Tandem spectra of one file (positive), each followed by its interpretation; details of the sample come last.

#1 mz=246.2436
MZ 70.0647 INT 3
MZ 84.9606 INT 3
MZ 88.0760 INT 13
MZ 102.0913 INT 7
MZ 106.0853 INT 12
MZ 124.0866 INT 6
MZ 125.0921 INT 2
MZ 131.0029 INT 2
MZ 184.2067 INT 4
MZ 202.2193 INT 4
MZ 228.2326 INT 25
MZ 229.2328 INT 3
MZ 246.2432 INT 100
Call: Ion formula C14H32NO2+; adduct and structure open. (p = 1.00). tR 4.6 min.
Fragment ions: 184.2067 C12H26N+ loss of C2H6O2; 228.2326 C14H30NO+ loss of H2O; 246.2432 C14H32NO2+ precursor

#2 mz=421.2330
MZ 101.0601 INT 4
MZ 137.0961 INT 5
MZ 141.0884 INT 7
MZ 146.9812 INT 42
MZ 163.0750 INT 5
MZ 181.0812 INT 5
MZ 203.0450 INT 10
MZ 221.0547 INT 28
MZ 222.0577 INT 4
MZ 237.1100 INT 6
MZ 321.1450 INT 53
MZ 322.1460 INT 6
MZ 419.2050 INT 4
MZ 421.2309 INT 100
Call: C18H39NaO7P+; most likely C18H39O7P as [M+Na]+. No structure assigned. Likely class: Organic phosphoric acids and derivatives. (p = 0.97). tR 6.7 min.
Fragment ions: 101.0601 C5H9O2+; 137.0961 C9H13O+; 141.0884 C6H14NaO2+; 146.9812 C2H5NaO4P+; 203.0450 C6H13NaO4P+; 221.0547 C6H15NaO5P+; 321.1450 C12H27NaO6P+; 421.2309 C18H39NaO7P+ precursor
Chance of each structure for C18H39O7P [M+Na]+: 0.17 Tri(butoxyethyl)phosphate, CCCCOCCOP(=O)(OCCOCCCC)OCCOCCCC; 0.83 other

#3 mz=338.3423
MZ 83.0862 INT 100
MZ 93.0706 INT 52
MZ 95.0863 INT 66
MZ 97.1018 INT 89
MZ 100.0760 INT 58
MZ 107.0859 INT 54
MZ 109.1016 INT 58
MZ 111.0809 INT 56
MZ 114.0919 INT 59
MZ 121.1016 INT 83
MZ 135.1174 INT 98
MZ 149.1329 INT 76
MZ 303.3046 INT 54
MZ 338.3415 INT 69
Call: Ion formula C22H44NO+; adduct and structure open. Likely class: Fatty Acyls. (p = 1.00). tR 9.1 min.
Fragment ions: 83.0862 C6H11+; 93.0706 C7H9+; 95.0863 C7H11+; 97.1018 C7H13+; 100.0760 C5H10NO+; 107.0859 C8H11+; 109.1016 C8H13+; 111.0809 C7H11O+; 114.0919 C6H12NO+; 121.1016 C9H13+; 135.1174 C10H15+; 149.1329 C11H17+; 303.3046 C22H39+ loss of H2O + NH3; 338.3415 C22H44NO+ precursor

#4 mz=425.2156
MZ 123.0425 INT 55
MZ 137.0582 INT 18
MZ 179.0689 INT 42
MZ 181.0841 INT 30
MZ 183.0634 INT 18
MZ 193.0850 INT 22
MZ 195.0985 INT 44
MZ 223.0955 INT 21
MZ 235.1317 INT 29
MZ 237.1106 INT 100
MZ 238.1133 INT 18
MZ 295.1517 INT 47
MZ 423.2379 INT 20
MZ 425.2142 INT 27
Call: C20H34NaO8+; most likely C20H34O8 as [M+Na]+. No structure assigned. (p = 0.90). tR 10.2 min.

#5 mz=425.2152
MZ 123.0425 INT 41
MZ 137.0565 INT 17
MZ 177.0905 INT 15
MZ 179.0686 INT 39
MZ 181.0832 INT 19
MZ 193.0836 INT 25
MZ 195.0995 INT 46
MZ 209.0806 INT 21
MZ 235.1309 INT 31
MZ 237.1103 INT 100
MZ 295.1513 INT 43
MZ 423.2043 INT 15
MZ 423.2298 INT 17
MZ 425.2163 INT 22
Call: C20H34NaO8+; most likely C20H34O8 as [M+Na]+. No structure assigned. (p = 0.91). tR 11.2 min.

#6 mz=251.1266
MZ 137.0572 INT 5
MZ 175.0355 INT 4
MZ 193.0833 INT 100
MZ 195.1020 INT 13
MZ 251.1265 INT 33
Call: Ion formula C12H20NaO4+; adduct and structure open. (p = 0.95). tR 11.9 min.

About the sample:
Acquired on: maXis
Study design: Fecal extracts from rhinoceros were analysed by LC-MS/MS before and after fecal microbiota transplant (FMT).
Run type: blank
Method: maXis C18 UHPLC positive
Project: SD Zoo - Rhino FMT - Maxis
Accession: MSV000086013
